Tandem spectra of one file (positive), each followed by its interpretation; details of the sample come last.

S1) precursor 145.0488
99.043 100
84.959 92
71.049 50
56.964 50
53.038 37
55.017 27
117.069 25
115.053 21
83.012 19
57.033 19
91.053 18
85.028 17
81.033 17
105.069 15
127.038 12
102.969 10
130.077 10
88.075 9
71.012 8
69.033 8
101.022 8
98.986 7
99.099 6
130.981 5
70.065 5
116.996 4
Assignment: Ion formula C6H9O4+; adduct and structure open. Estimated probability 0.99. tR 722 s.
Peak formulas, by exact mass: 53.038 C4H5+ (loss of C2H4O4); 55.017 C3H3O+ (loss of C3H6O3); 57.033 C3H5O+ (loss of C3H4O3); 69.033 C4H5O+ (loss of C2H4O3); 71.012 C3H3O2+ (loss of C3H6O2); 71.049 C4H7O+ (loss of C2H2O3); 81.033 C5H5O+ (loss of CH2O2 + H2O); 83.012 C4H3O2+ (loss of C2H6O2); 85.028 C4H5O2+ (loss of C2H4O2); 99.043 C5H7O2+ (loss of CH2O2); 101.022 C4H5O3+ (loss of C2H4O); 127.038 C6H7O3+ (loss of H2O)

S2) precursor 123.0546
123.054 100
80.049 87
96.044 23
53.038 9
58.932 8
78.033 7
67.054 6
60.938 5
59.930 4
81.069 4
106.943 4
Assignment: [M+H]+ of C6H6N2O. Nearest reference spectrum Nicotinamide, NC(=O)c1cccnc1; the fit is partial, so an isomer is as likely. Class: Pyridines and derivatives. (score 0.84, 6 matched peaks). tR 724 s.
Peak formulas, by exact mass: 53.038 C4H5+ (loss of C2H2N2O); 78.033 C5H4N+ (loss of CH3NO); 80.049 C5H6N+ (loss of HNCO); 96.044 C5H6NO+ (loss of HCN); 123.054 C6H7N2O+ precursor

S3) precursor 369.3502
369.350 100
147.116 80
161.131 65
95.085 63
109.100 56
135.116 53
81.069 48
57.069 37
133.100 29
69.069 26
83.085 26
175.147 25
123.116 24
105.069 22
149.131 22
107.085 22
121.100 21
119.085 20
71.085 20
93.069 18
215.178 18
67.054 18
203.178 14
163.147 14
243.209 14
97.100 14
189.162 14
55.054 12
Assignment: Ion formula C27H45+; adduct and structure open. Class: Steroids and steroid derivatives. Estimated probability 1.00. tR 724 s.
Peak formulas, by exact mass: 55.054 C4H7+; 57.069 C4H9+; 67.054 C5H7+; 69.069 C5H9+; 71.085 C5H11+; 81.069 C6H9+; 83.085 C6H11+; 93.069 C7H9+; 95.085 C7H11+; 97.100 C7H13+; 105.069 C8H9+; 107.085 C8H11+; 109.100 C8H13+; 119.085 C9H11+; 121.100 C9H13+; 123.116 C9H15+; 133.100 C10H13+; 135.116 C10H15+; 147.116 C11H15+; 149.131 C11H17+; 161.131 C12H17+; 163.147 C12H19+; 175.147 C13H19+; 189.162 C14H21+; 203.178 C15H23+; 215.178 C16H23+; 243.209 C18H27+; 369.350 C27H45+ precursor

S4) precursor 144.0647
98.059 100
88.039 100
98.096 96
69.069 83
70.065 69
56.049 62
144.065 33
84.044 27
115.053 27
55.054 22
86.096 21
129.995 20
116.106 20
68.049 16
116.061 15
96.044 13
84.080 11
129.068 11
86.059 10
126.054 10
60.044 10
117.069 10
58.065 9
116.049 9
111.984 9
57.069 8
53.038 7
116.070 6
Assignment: Ion formula C6H10NO3+; adduct and structure open. Estimated probability 0.98. tR 725 s.
Peak formulas, by exact mass: 53.038 C4H5+ (loss of C2H5NO3); 55.054 C4H7+ (loss of C2H3NO3); 56.049 C3H6N+ (loss of C3H4O3); 57.069 C4H9+ (loss of C2HNO3); 58.065 C3H8N+ (loss of C3H2O3); 60.044 C2H6NO+ (loss of C4H4O2); 68.049 C4H6N+ (loss of C2H4O3); 69.069 C5H9+ (loss of CHNO3); 70.065 C4H8N+ (loss of C2H2O3); 84.044 C4H6NO+ (loss of C2H4O2); 86.059 C4H8NO+ (loss of C2H2O2); 88.039 C3H6NO2+ (loss of C3H4O); 96.044 C5H6NO+ (loss of CH4O2); 98.059 C5H8NO+ (loss of CH2O2); 116.070 C5H10NO2+ (loss of CO); 126.054 C6H8NO2+ (loss of H2O); 144.065 C6H10NO3+ precursor

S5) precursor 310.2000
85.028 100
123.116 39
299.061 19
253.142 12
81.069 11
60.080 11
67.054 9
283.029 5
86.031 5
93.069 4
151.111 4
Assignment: Ion formula C17H28NO4+; adduct and structure open. Class: Fatty Acyls. Estimated probability 0.97. tR 727 s.
Peak formulas, by exact mass: 60.080 C3H10N+; 67.054 C5H7+; 81.069 C6H9+; 85.028 C4H5O2+; 93.069 C7H9+; 123.116 C9H15+; 151.111 C10H15O+; 253.142 C14H21O4+ (loss of C3H7N)

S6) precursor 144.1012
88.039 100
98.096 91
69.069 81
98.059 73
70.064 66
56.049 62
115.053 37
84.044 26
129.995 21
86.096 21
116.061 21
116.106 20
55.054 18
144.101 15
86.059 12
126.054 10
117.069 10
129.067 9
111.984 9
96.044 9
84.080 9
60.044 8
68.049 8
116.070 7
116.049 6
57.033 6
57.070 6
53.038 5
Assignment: Ion formula C7H14NO2+; adduct and structure open. Estimated probability 0.99. tR 727 s.
Peak formulas, by exact mass: 53.038 C4H5+ (loss of C3H9NO2); 55.054 C4H7+ (loss of C3H7NO2); 56.049 C3H6N+ (loss of C4H8O2); 57.033 C3H5O+ (loss of C4H9NO); 57.070 C4H9+ (loss of C3H5NO2); 60.044 C2H6NO+ (loss of C5H8O); 68.049 C4H6N+ (loss of C3H8O2); 69.069 C5H9+ (loss of C2H5NO2); 70.064 C4H8N+ (loss of C3H6O2); 84.044 C4H6NO+ (loss of C3H8O); 84.080 C5H10N+ (loss of C2H4O2); 86.059 C4H8NO+ (loss of C3H6O); 86.096 C5H12N+ (loss of C2H2O2); 88.039 C3H6NO2+ (loss of C4H8); 96.044 C5H6NO+ (loss of C2H8O); 98.059 C5H8NO+ (loss of C2H6O); 98.096 C6H12N+ (loss of CH2O2); 116.070 C5H10NO2+ (loss of C2H4); 116.106 C6H14NO+ (loss of CO); 144.101 C7H14NO2+ precursor

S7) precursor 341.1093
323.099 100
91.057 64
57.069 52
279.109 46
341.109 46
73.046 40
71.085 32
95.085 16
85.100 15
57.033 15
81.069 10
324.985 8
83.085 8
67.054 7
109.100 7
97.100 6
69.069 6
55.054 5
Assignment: Ion formula C16H18N2NaO5+; adduct and structure open. This ion alone may not settle the call. Estimated probability 0.95. tR 728 s.
Peak formulas, by exact mass: 55.054 C4H7+; 57.033 C3H5O+; 57.069 C4H9+; 67.054 C5H7+; 69.069 C5H9+; 71.085 C5H11+; 81.069 C6H9+; 83.085 C6H11+; 85.100 C6H13+; 95.085 C7H11+; 97.100 C7H13+; 109.100 C8H13+; 279.109 C15H16N2NaO2+ (loss of CH2O3); 323.099 C16H16N2NaO4+ (loss of H2O); 341.109 C16H18N2NaO5+ precursor

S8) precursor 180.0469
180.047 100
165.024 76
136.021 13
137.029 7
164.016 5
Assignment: Ion formula C9H10NOS+; adduct and structure open. Estimated probability 0.98. tR 731 s.
Peak formulas, by exact mass: 136.021 C7H6NS+ (loss of C2H4O); 164.016 C8H6NOS+ (loss of CH4); 165.024 C8H7NOS+•; 180.047 C9H10NOS+ precursor
Candidates for C9H10NOS [M]+, with the chance of each: 2-methoxy-3-methyl-1,3-benzothiazol-3-ium, COc1sc2ccccc2[n+]1C: 14%; something else: 86%

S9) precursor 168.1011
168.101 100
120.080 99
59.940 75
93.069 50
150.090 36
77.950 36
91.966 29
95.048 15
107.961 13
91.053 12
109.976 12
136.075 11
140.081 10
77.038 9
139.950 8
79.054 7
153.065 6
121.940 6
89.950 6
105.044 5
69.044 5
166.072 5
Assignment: Ion formula C9H14NO2+; adduct and structure open. Class: Pyridines and derivatives. Estimated probability 0.95. tR 731 s.
Peak formulas, by exact mass: 77.038 C6H5+ (loss of C3H9NO2); 79.054 C6H7+ (loss of C3H7NO2); 91.053 C7H7+ (loss of C2H7NO2); 93.069 C7H9+ (loss of C2H5NO2); 95.048 C6H7O+ (loss of C3H7NO); 120.080 C8H10N+ (loss of CH4O2); 136.075 C8H10NO+ (loss of CH4O); 150.090 C9H12NO+ (loss of H2O); 168.101 C9H14NO2+ precursor

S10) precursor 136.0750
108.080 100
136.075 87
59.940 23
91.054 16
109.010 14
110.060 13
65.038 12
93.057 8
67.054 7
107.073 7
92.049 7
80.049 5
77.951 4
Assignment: Ion formula C8H10NO+; adduct and structure open. May be an in-source fragment. Estimated probability 0.99. tR 731 s.
Peak formulas, by exact mass: 65.038 C5H5+ (loss of C3H5NO); 67.054 C5H7+ (loss of C3H3NO); 80.049 C5H6N+ (loss of C3H4O); 91.054 C7H7+ (loss of CH3NO); 92.049 C6H6N+ (loss of C2H4O); 108.080 C7H10N+ (loss of CO); 110.060 C6H8NO+ (loss of C2H2); 136.075 C8H10NO+ precursor

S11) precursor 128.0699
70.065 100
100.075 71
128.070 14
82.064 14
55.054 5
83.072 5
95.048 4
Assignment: Ion formula C6H10NO2+; adduct and structure open. Estimated probability 0.99. tR 733 s.
Peak formulas, by exact mass: 55.054 C4H7+ (loss of C2H3NO2); 70.065 C4H8N+ (loss of C2H2O2); 82.064 C5H8N+ (loss of CH2O2); 100.075 C5H10NO+ (loss of CO); 128.070 C6H10NO2+ precursor

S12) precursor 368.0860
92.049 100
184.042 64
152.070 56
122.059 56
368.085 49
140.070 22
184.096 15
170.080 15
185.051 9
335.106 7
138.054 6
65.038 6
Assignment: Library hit: Pantoprazole sulfide; C16H15F2N3O3S; [M+H]+; COc1ccnc(CSc2nc3cc(OC(F)F)ccc3[nH]2)c1OC. Regioisomers cannot be ruled out by MS2. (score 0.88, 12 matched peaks). tR 734 s.
Peak formulas, by exact mass: 92.049 C6H6N+; 185.051 C8H7F2N2O+ from *c1nc2cc(OC(F)F)ccc2[nH]1; 368.085 C16H16F2N3O3S+ precursor

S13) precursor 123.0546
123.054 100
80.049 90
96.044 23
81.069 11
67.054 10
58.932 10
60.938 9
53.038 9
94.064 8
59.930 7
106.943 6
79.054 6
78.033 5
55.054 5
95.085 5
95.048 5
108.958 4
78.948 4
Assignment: Best structure, with high confidence: Nicotinamide, NC(=O)c1cccnc1 (C6H6N2O, [M+H]+). Class: Pyridines and derivatives. Estimated probability 0.96. tR 736 s.
Peak formulas, by exact mass: 53.038 C4H5+ (loss of C2H2N2O); 55.054 C4H7+ (loss of C2N2O); 67.054 C5H7+ (loss of CN2O); 78.033 C5H4N+ (loss of CH3NO); 80.049 C5H6N+ (loss of HNCO); 96.044 C5H6NO+ (loss of HCN); 123.054 C6H7N2O+ precursor
Candidates for C6H6N2O [M+H]+, with the chance of each: Nicotinamide, NC(=O)c1cccnc1: 96%; something else: 4%

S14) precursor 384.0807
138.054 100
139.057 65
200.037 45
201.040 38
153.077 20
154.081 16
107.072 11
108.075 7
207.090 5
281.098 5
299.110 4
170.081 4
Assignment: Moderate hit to Pantoprazole, COc1ccnc(CS(=O)c2nc3ccc(OC(F)F)cc3[nH]2)c1OC; C16H15F2N3O4S as [M+H]+. The formula is firmer than the structure. Class: Organoheterocyclic compounds > Benzimidazoles. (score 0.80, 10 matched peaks). tR 737 s.
Peak formulas, by exact mass: 138.054 C7H8NO2+; 153.077 C8H11NO2+•

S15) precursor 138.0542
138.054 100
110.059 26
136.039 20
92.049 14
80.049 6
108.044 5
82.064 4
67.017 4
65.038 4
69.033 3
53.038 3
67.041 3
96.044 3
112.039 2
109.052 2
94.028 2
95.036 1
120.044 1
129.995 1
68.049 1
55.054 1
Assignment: Ion formula C7H8NO2+; adduct and structure open. Estimated probability 1.00. May be an in-source fragment of S14. tR 737 s.
Peak formulas, by exact mass: 53.038 C4H5+ (loss of C3H3NO2); 55.054 C4H7+ (loss of C3HNO2); 65.038 C5H5+ (loss of C2H3NO2); 67.017 C4H3O+ (loss of C3H5NO); 68.049 C4H6N+ (loss of C3H2O2); 69.033 C4H5O+ (loss of C3H3NO); 80.049 C5H6N+ (loss of C2H2O2); 82.064 C5H8N+ (loss of C2O2); 92.049 C6H6N+ (loss of CH2O2); 94.028 C5H4NO+ (loss of C2H4O); 96.044 C5H6NO+ (loss of C2H2O); 108.044 C6H6NO+ (loss of CH2O); 110.059 C6H8NO+ (loss of CO); 112.039 C5H6NO2+ (loss of C2H2); 120.044 C7H6NO+ (loss of H2O); 138.054 C7H8NO2+ precursor

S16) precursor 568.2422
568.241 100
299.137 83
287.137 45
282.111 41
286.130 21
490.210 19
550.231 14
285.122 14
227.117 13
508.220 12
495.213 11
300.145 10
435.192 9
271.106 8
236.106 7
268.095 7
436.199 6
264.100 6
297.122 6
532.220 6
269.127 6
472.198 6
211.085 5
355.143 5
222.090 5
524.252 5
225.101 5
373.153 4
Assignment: C33H34N3O6+; most likely C33H33N3O6 as [M+H]+. No structure assigned. Class: Tetrapyrroles and derivatives. Estimated probability 0.90. tR 740 s.
Peak formulas, by exact mass: 211.085 C13H11N2O+; 222.090 C15H12NO+; 225.101 C14H13N2O+; 227.117 C14H15N2O+; 236.106 C16H14NO+; 264.100 C17H14NO2+; 268.095 C16H14NO3+; 269.127 C16H17N2O2+; 271.106 C15H15N2O3+; 282.111 C17H16NO3+; 285.122 C16H17N2O3+; 286.130 C16H18N2O3+•; 287.137 C16H19N2O3+; 297.122 C17H17N2O3+; 299.137 C17H19N2O3+; 300.145 C17H20N2O3+•; 355.143 C23H19N2O2+; 373.153 C23H21N2O3+; 435.192 C30H27O3+; 436.199 C28H26N3O2+; 472.198 C31H26N3O2+ (loss of C2H8O4); 495.213 C32H31O5+ (loss of CH3N3O); 508.220 C31H30N3O4+ (loss of C2H4O2); 524.252 C32H34N3O4+ (loss of CO2); 532.220 C33H30N3O4+ (loss of 2 H2O); 550.231 C33H32N3O5+ (loss of H2O); 568.241 C33H34N3O6+ precursor

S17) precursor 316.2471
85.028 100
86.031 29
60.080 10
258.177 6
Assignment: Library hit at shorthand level: CAR 10:0 | C17H33NO4 | [M+H]+. Branching and the place of the chain on the backbone are not determined. Belongs to acylcarnitine. tR 740 s.
Peak formulas, by exact mass: 60.080 C3H10N+; 85.028 C4H5O2+

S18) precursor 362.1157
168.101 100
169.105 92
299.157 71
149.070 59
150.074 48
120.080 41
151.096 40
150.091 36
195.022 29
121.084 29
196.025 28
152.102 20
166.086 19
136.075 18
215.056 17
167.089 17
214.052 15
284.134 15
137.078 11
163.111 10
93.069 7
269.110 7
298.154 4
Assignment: Omeprazole sulfone, COc1ccc2nc(S(=O)(=O)Cc3ncc(C)c(OC)c3C)[nH]c2c1 or a close isomer (C17H19N3O4S, [M+H]+). Class: Benzimidazoles. Estimated probability 0.93. tR 741 s.
Peak formulas, by exact mass: 93.069 C7H9+; 120.080 C8H10N+; 136.075 C8H10NO+; 149.070 C8H9N2O+; 150.091 C9H12NO+; 163.111 C11H15O+; 166.086 C9H12NO2+; 168.101 C9H14NO2+; 214.052 C9H12NO3S+; 215.056 C12H9NO3+•
Candidates for C17H19N3O4S [M+H]+, with the chance of each: Omeprazole sulfone, COc1ccc2nc(S(=O)(=O)Cc3ncc(C)c(OC)c3C)[nH]c2c1: 46%; COc1ccc2nc([S+]([O-])Cc3c(C)c(OC)c(C)c[n+]3[O-])[nH]c2c1: 5%; something else: 49%

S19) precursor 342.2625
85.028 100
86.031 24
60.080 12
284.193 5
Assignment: Level 3: CAR 12:1 | C19H35NO4 | [M+H]+. Double-bond position and branching are not determined. tR 742 s.
Peak formulas, by exact mass: 60.080 C3H10N+; 85.028 C4H5O2+

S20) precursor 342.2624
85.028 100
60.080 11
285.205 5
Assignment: Ion formula C19H36NO4+; adduct and structure open. Class: Fatty Acyls. Estimated probability 1.00. tR 742 s.
Peak formulas, by exact mass: 60.080 C3H10N+; 85.028 C4H5O2+; 285.205 C16H29O4+ (loss of C3H7N)

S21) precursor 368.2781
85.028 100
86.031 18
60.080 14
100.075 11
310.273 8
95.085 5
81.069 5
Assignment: Ion formula C21H38NO4+; adduct and structure open. Class: Fatty Acyls. Estimated probability 1.00. tR 743 s.
Peak formulas, by exact mass: 60.080 C3H10N+; 81.069 C6H9+; 85.028 C4H5O2+; 95.085 C7H11+; 100.075 C5H10NO+; 310.273 C19H36NO2+ (loss of C2H2O2)

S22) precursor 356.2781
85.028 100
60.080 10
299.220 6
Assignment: Ion formula C20H38NO4+; adduct and structure open. Class: Fatty Acyls. Estimated probability 1.00. tR 744 s.
Peak formulas, by exact mass: 60.080 C3H10N+; 85.028 C4H5O2+; 299.220 C17H31O4+ (loss of C3H7N)

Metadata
Organism or sample type: Homo sapiens
Instrument: Orbitrap Fusion Lumos
Study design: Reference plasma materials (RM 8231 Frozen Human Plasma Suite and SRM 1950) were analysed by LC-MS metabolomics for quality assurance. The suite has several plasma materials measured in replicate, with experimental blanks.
Group: suite 1 material B
Material: plasma (NIST RM 8231 suite)
Method: C18 HSS T3, positive mode
Extract: cold ethanol protein precipitation
Title: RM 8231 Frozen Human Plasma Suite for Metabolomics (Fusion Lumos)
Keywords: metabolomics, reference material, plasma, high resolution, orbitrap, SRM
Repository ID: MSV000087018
